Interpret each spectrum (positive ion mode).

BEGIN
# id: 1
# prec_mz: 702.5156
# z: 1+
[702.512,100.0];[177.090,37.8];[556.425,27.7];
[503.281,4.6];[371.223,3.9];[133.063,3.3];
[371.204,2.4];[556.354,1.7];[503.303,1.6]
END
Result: [M+H]+ of C39H67N5O6: Soblidotin, CCC(C)C(C(CC(=O)N1CCCC1C(OC)C(C)C(=O)NCCc1ccccc1)OC)N(C)C(=O)C(NC(=O)C(C(C)C)N(C)C)C(C)C, or an isomer much like it. tR 3.7 min.
Possible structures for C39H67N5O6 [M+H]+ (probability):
  Soblidotin, CCC(C)C(C(CC(=O)N1CCCC1C(OC)C(C)C(=O)NCCc1ccccc1)OC)N(C)C(=O)C(NC(=O)C(C(C)C)N(C)C)C(C)C: 14%
  something else: 86%
Annotated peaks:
  m/z 177.090 C11H13O2+
  m/z 702.512 C39H68N5O6+ precursor

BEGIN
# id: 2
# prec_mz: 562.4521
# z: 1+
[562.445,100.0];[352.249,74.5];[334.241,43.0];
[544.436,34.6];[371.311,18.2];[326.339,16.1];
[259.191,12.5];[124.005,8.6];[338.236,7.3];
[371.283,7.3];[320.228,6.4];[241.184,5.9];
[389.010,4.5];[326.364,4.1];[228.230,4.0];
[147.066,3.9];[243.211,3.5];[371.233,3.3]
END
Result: C31H64NO5S+; most likely C31H63NO5S as [M+H]+. No structure assigned. Class: Fatty Acyls. tR 4.2 min.
Possible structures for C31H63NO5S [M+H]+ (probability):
  3-hydroxy-2-(tetradecanoylamino)heptadecane-1-sulfonic acid, CCCCCCCCCCCCCCC(O)C(CS(=O)(=O)O)NC(=O)CCCCCCCCCCCCC: 25%
  3-hydroxy-2-(pentadecanoylamino)hexadecane-1-sulfonic acid, CCCCCCCCCCCCCCC(=O)NC(CS(=O)(=O)O)C(O)CCCCCCCCCCCCC: 16%
  something else: 59%
Annotated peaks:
  m/z 124.005 C2H6NO3S+
  m/z 147.066 C6H11O4+
  m/z 243.211 C18H27+
  m/z 259.191 C14H27O4+
  m/z 326.339 C21H44NO+
  m/z 334.241 C17H36NO3S+
  m/z 338.236 C16H36NO4S+
  m/z 352.249 C17H38NO4S+
  m/z 544.436 C31H62NO4S+ (loss of H2O)
  m/z 562.445 C31H64NO5S+ precursor

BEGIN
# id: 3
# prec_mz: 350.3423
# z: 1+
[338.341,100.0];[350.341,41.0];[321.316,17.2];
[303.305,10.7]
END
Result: Best ion formula, uncertain: C23H44NO+. tR 4.5 min.
Annotated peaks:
  m/z 303.305 C22H39+ (loss of CH5NO)
  m/z 321.316 C22H41O+ (loss of CH3N)
  m/z 350.341 C23H44NO+ precursor

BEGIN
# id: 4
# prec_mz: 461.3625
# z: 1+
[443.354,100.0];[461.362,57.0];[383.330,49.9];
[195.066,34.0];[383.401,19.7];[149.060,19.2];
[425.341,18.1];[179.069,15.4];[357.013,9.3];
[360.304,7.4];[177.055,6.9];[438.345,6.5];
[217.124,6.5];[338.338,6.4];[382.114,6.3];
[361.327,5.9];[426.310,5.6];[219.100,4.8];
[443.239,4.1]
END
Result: Best ion formula, uncertain: C29H49O4+. tR 4.5 min.
Annotated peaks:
  m/z 149.060 C9H9O2+
  m/z 177.055 C10H9O3+
  m/z 195.066 C10H11O4+
  m/z 219.100 C13H15O3+
  m/z 383.330 C27H43O+ (loss of C2H6O3)
  m/z 425.341 C29H45O2+ (loss of 2 H2O)
  m/z 443.354 C29H47O3+ (loss of H2O)
  m/z 461.362 C29H49O4+ precursor

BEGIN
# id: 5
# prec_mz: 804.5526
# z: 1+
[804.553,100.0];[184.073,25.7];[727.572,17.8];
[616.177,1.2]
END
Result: Level 3: PC 38:7 | C46H78NO8P | [M+H]+. tR 5.6 min.
Annotated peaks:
  m/z 184.073 C5H15NO4P+
  m/z 804.553 C46H79NO8P+ precursor

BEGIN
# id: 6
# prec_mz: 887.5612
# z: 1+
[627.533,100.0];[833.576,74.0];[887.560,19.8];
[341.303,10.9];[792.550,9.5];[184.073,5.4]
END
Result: C47H84O13P+; most likely C47H83O13P as [M+H]+. No structure assigned. Class: Glycerophospholipids. tR 5.9 min.
Annotated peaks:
  m/z 341.303 C21H41O3+
  m/z 627.533 C41H71O4+
  m/z 887.560 C47H84O13P+ precursor

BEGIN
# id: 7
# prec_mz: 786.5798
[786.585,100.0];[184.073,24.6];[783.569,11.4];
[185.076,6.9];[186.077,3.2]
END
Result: Not annotated. tR 6.3 min.

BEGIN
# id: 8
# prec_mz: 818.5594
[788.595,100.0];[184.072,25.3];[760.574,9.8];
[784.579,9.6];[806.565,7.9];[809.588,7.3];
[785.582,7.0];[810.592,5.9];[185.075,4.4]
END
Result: Unassigned. tR 6.5 min.

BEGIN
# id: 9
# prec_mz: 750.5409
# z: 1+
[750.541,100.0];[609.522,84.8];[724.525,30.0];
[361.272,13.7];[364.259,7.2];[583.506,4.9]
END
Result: C43H77NO7P+; most likely C43H76NO7P as [M+H]+. No structure assigned. Class: Glycerophospholipids. tR 6.7 min.
Annotated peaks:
  m/z 361.272 C23H37O3+
  m/z 364.259 C18H39NO4P+
  m/z 583.506 C39H67O3+
  m/z 609.522 C41H69O3+
  m/z 724.525 C41H75NO7P+ (loss of C2H2)
  m/z 750.541 C43H77NO7P+ precursor

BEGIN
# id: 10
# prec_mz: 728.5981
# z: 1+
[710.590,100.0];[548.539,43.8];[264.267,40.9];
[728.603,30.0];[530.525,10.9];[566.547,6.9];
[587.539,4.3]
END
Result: C42H82NO8+; most likely C42H81NO8 as [M+H]+. No structure assigned. Class: Sphingolipids. tR 6.9 min.
Annotated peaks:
  m/z 264.267 C18H34N+
  m/z 548.539 C36H70NO2+
  m/z 566.547 C36H72NO3+
  m/z 587.539 C39H71O3+
  m/z 710.590 C42H80NO7+ (loss of H2O)
  m/z 728.603 C42H82NO8+ precursor

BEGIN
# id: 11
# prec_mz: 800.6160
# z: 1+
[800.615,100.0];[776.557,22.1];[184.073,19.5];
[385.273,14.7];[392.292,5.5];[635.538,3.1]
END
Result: Formula only (level 4): ion C45H87NO8P+; adduct uncertain. tR 7.2 min.
Annotated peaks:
  m/z 184.073 C5H15NO4P+
  m/z 800.615 C45H87NO8P+ precursor

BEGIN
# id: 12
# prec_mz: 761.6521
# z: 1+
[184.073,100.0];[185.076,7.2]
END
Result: Level 3: SM 38:0;O2 | C43H89N2O6P | [M+H]+. Only the total of carbons and double bonds is known. tR 7.3 min.
Annotated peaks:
  m/z 184.073 C5H15NO4P+

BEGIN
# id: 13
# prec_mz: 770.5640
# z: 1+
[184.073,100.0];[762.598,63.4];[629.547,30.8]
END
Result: Ion formula C43H81NO8P+; adduct and structure open. Class: Glycerophospholipids. tR 7.3 min.
Annotated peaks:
  m/z 184.073 C5H15NO4P+
  m/z 629.547 C41H73O4+

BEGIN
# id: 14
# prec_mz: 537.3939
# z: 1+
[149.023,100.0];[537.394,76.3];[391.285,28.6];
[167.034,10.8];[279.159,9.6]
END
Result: Ion formula C35H53O4+; adduct and structure open. tR 7.3 min.
Annotated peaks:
  m/z 149.023 C8H5O3+
  m/z 167.034 C8H7O4+
  m/z 279.159 C16H23O4+
  m/z 391.285 C24H39O4+
  m/z 537.394 C35H53O4+ precursor

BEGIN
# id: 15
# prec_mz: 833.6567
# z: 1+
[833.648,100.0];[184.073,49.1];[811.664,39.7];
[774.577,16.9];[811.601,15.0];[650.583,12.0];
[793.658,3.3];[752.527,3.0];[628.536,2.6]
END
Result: Ion formula C47H91N2NaO6P+; adduct and structure open. Class: Sphingolipids. tR 7.4 min.
Annotated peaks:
  m/z 628.536 C35H76NNaO4P+
  m/z 774.577 C44H82NNaO6P+ (loss of C3H9N)
  m/z 833.648 C47H91N2NaO6P+ precursor

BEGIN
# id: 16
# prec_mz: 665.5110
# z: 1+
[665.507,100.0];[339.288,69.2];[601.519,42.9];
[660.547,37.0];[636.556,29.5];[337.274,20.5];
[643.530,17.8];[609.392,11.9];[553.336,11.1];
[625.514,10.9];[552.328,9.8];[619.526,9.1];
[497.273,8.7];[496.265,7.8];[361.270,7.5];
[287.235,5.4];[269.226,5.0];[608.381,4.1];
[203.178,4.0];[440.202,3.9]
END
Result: Best ion formula, uncertain: C41H70NaO5+. tR 7.7 min.
Annotated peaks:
  m/z 269.226 C20H29+
  m/z 337.274 C21H37O3+
  m/z 361.270 C21H38NaO3+
  m/z 665.507 C41H70NaO5+ precursor

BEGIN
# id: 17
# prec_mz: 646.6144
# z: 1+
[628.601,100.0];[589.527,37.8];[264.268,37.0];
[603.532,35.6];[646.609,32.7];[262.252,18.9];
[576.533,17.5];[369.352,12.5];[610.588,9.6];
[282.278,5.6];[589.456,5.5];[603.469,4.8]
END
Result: Lipid: Cer 42:3;O2 (C42H79NO3, [M+H]+). tR 8.2 min.
Annotated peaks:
  m/z 262.252 C18H32N+
  m/z 264.268 C18H34N+
  m/z 282.278 C18H36NO+
  m/z 576.533 C37H70NO3+ (loss of C5H10)
  m/z 610.588 C42H76NO+ (loss of 2 H2O)
  m/z 628.601 C42H78NO2+ (loss of H2O)
  m/z 646.609 C42H80NO3+ precursor

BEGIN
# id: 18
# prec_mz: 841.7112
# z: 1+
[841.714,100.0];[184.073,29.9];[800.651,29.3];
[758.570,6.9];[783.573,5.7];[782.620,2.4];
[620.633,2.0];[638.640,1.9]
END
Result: sphingomyelin; SM 44:2;O2; C49H97N2O6P; [M+H]+. tR 8.3 min.
Annotated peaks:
  m/z 184.073 C5H15NO4P+
  m/z 620.633 C41H82NO2+
  m/z 638.640 C41H84NO3+
  m/z 841.714 C49H98N2O6P+ precursor

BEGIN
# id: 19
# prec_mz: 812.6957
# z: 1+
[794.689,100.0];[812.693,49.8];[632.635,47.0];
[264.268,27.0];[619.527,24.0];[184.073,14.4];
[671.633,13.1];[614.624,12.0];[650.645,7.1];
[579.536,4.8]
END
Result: Ion formula C48H94NO8+; adduct and structure open. Class: Sphingolipids. tR 8.5 min.
Annotated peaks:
  m/z 184.073 C9H12O4+•
  m/z 264.268 C18H34N+
  m/z 579.536 C37H71O4+
  m/z 614.624 C42H80NO+
  m/z 632.635 C42H82NO2+
  m/z 650.645 C42H84NO3+
  m/z 671.633 C45H83O3+
  m/z 794.689 C48H92NO7+ (loss of H2O)
  m/z 812.693 C48H94NO8+ precursor

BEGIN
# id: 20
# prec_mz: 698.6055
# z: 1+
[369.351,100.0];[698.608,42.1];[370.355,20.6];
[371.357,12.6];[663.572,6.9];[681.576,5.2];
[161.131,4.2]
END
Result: C45H80NO4+; most likely C45H76O4 as [M+NH4]+. No structure assigned. Class: Steroids and steroid derivatives. tR 8.8 min.
Annotated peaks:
  m/z 369.351 C27H45+
  m/z 663.572 C45H75O3+ (loss of H2O + NH3)
  m/z 681.576 C45H77O4+ (loss of NH3)
  m/z 698.608 C45H80NO4+ precursor

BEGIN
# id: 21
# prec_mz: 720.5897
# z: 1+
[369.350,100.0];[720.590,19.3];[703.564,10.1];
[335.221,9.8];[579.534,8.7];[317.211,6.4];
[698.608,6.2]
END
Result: Ion formula C45H79NNaO4+; adduct and structure open. Another ion of the same compound would help confirm this. tR 8.9 min.
Annotated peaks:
  m/z 317.211 C20H29O3+
  m/z 335.221 C20H31O4+
  m/z 703.564 C45H76NaO4+ (loss of NH3)
  m/z 720.590 C45H79NNaO4+ precursor

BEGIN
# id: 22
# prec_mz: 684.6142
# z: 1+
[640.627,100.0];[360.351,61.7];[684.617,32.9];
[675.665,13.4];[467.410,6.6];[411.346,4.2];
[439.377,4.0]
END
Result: Ion formula C41H82NO6+; adduct and structure open. Class: Glycerolipids. tR 9.2 min.
Annotated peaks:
  m/z 411.346 C25H47O4+
  m/z 439.377 C27H51O4+
  m/z 467.410 C29H55O4+
  m/z 640.627 C40H82NO4+ (loss of CO2)
  m/z 684.617 C41H82NO6+ precursor

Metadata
Source: Mus musculus
Treatment: maternal control diet plus BPA
Material: plasma
Time: 10 months
Data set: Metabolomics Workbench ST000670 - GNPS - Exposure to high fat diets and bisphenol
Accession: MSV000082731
